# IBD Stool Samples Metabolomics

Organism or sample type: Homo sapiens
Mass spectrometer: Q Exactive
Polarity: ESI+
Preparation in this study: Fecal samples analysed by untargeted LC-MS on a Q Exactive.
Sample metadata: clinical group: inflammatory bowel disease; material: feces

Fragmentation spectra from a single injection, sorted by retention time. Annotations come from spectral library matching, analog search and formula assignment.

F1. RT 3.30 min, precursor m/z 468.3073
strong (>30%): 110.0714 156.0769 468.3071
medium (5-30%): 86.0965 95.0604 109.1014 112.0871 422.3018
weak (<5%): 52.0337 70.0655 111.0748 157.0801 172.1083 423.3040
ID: C24H42N3O6+; most likely C24H41N3O6 as [M+H]+. No structure assigned. Likely class: Carboxylic acids and derivatives.
Assigned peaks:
70.0655: C4H8N+
86.0965: C5H12N+
95.0604: C5H7N2+
109.1014: C8H13+
110.0714: C5H8N3+
112.0871: C5H10N3+
156.0769: C6H10N3O2+
172.1083: C7H14N3O2+
422.3018: C23H40N3O4+ loss of CH2O2
468.3071: C24H42N3O6+ precursor

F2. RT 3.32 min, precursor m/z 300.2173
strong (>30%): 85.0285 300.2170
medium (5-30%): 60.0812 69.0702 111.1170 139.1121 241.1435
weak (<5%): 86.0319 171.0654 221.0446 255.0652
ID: [M+H]+ of CAR 9:1, C16H29NO4 (rule-based lipid annotation).
Assigned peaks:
60.0812: C3H10N+
69.0702: C5H9+
85.0285: C4H5O2+
111.1170: C8H15+
139.1121: C9H15O+
241.1435: C13H21O4+ loss of C3H9N
300.2170: C16H30NO4+ precursor

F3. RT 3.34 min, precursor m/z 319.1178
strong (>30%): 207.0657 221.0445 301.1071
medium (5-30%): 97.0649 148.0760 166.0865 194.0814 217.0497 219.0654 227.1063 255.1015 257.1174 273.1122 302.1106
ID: Ion formula C17H19O6+; adduct and structure open.
Assigned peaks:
97.0649: C6H9O+
207.0657: C11H11O4+
217.0497: C12H9O4+
219.0654: C12H11O4+
221.0445: C11H9O5+ loss of C6H10O
227.1063: C15H15O2+ loss of C2H4O4
255.1015: C16H15O3+ loss of CH2O2 + H2O
257.1174: C16H17O3+ loss of CH2O3
273.1122: C16H17O4+ loss of CH2O2
301.1071: C17H17O5+ loss of H2O
Candidates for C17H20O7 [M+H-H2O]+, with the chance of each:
COc1c(C)c2c(c(O)c1CC=C(C)C(O)CC(=O)O)C(=O)OC2 (30%)
not listed (70%)

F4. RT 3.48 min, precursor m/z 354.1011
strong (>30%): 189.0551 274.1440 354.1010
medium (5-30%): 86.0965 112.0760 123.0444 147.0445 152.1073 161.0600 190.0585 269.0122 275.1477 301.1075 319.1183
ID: C16H20NO6S+; most likely C16H19NO6S as [M+H]+. No structure assigned.
Assigned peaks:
86.0965: C5H12N+
112.0760: C6H10NO+
123.0444: C7H7O2+
147.0445: C9H7O2+
152.1073: C9H14NO+
161.0600: C10H9O2+
189.0551: C11H9O3+
269.0122: C11H9O6S+ loss of C5H11N
274.1440: C16H20NO3+ loss of SO3
354.1010: C16H20NO6S+ precursor
Candidates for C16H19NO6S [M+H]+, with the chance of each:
O=C(C=CC=Cc1ccc(O)c(OS(=O)(=O)O)c1)N1CCCCC1 (in silico) (8%)
O=C(C=CC=Cc1ccc(OS(=O)(=O)O)c(O)c1)N1CCCCC1 (in silico) (7%)
not listed (85%)

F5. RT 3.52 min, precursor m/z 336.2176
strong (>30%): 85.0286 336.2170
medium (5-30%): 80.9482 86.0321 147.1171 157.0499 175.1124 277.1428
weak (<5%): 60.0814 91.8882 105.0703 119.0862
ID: Ion formula C19H30NO4+; adduct and structure open. Likely class: Fatty Acyls.
Assigned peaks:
60.0814: C3H10N+
85.0286: C4H5O2+
105.0703: C8H9+
119.0862: C9H11+
147.1171: C11H15+
157.0499: C7H9O4+
175.1124: C12H15O+
336.2170: C19H30NO4+ precursor

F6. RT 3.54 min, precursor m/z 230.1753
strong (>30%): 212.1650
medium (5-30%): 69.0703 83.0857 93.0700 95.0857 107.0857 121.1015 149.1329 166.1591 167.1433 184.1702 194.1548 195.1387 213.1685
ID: C12H24NO3+; most likely C12H23NO3 as [M+H]+. No structure assigned. Likely class: Fatty Acyls.
Assigned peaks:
69.0703: C5H9+
83.0857: C6H11+
93.0700: C7H9+
95.0857: C7H11+
107.0857: C8H11+
121.1015: C9H13+
149.1329: C11H17+ loss of CH7NO3
166.1591: C11H20N+ loss of CH2O2 + H2O
167.1433: C11H19O+ loss of CH5NO2
184.1702: C11H22NO+ loss of CH2O2
194.1548: C12H20NO+ loss of 2 H2O
195.1387: C12H19O2+ loss of H2O + NH3
212.1650: C12H22NO2+ loss of H2O
Candidates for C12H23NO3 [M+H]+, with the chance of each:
12-amino-12-oxododecanoic acid, NC(=O)CCCCCCCCCCC(=O)O (in silico) (21%)
not listed (79%)

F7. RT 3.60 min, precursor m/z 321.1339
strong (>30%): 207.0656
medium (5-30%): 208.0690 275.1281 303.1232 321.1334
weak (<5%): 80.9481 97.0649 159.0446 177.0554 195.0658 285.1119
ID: Putatively mycophenolic acid (C17H20O6, [M+H]+): COc1c(C)c2c(c(O)c1CC=C(C)CCC(=O)O)C(=O)OC2. Compound class: Organoheterocyclic compounds / Isocoumarans.
Assigned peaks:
159.0446: C10H7O2+
177.0554: C10H9O3+
195.0658: C10H11O4+ from *c1c(O)c2c(c(C)c1OC)COC2=O
207.0656: C11H11O4+ from *Cc1c(O)c2c(c(C)c1OC)COC2=O
275.1281: C16H19O4+ loss of CH2O2
285.1119: C17H17O4+ loss of 2 H2O
303.1232: C17H19O5+ loss of H2O
321.1334: C17H21O6+ precursor

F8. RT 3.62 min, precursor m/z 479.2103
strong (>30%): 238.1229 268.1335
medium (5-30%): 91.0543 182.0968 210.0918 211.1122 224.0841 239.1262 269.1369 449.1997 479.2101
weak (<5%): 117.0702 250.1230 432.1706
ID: C28H32ClN2O3+; most likely C28H31ClN2O3 as [M+H]+. No structure assigned. Likely class: Benzene and substituted derivatives.
Assigned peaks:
91.0543: C7H7+
182.0968: C13H12N+
210.0918: C14H12NO+
211.1122: C15H15O+
224.0841: C12H15ClNO+
238.1229: C16H16NO+
268.1335: C17H18NO2+
449.1997: C27H30ClN2O2+ loss of CH2O
479.2101: C28H32ClN2O3+ precursor

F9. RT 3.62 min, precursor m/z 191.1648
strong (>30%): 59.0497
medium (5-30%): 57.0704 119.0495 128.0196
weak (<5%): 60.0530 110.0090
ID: C10H23O3+; most likely C10H22O3 as [M+H]+. No structure assigned. Likely class: Organooxygen compounds.
Assigned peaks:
57.0704: C4H9+
59.0497: C3H7O+
Candidates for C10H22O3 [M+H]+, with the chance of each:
1-(1-butoxypropan-2-yloxy)propan-2-ol, CCCCOCC(C)OCC(C)O (27%)
2-(2-butoxypropoxy)propan-1-ol, CCCCOC(C)COC(C)CO (5%)
3-(3-butoxypropoxy)propan-1-ol, CCCCOCCCOCCCO (in silico) (3%)
1-(2-butoxypropoxy)propan-2-ol, CCCCOC(C)COCC(C)O (3%)
not listed (62%)

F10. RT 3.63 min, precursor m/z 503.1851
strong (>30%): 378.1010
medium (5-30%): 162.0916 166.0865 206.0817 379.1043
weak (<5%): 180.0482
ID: Unknown.

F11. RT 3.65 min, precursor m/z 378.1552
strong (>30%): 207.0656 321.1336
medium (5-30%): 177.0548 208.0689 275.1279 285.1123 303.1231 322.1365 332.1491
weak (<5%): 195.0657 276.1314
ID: Ion formula C19H24NO7+; adduct and structure open. Likely class: Carboxylic acids and derivatives.
Assigned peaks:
177.0548: C10H9O3+
195.0657: C10H11O4+
207.0656: C11H11O4+
275.1279: C16H19O4+
285.1123: C17H17O4+ loss of C2H7NO3
303.1231: C17H19O5+ loss of C2H5NO2
321.1336: C17H21O6+ loss of C2H3NO
332.1491: C18H22NO5+ loss of CH2O2

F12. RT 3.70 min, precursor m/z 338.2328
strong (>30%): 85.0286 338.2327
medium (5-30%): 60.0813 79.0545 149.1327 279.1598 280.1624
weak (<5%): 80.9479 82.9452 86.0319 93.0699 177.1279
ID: Fragments are those of a acylcarnitine. Mass fits CAR 12:3, C19H31NO4, as [M+H]+.
Assigned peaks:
60.0813: C3H10N+
79.0545: C6H7+
85.0286: C4H5O2+
93.0699: C7H9+
149.1327: C11H17+
177.1279: C12H17O+
279.1598: C16H23O4+ loss of C3H9N
338.2327: C19H32NO4+ precursor
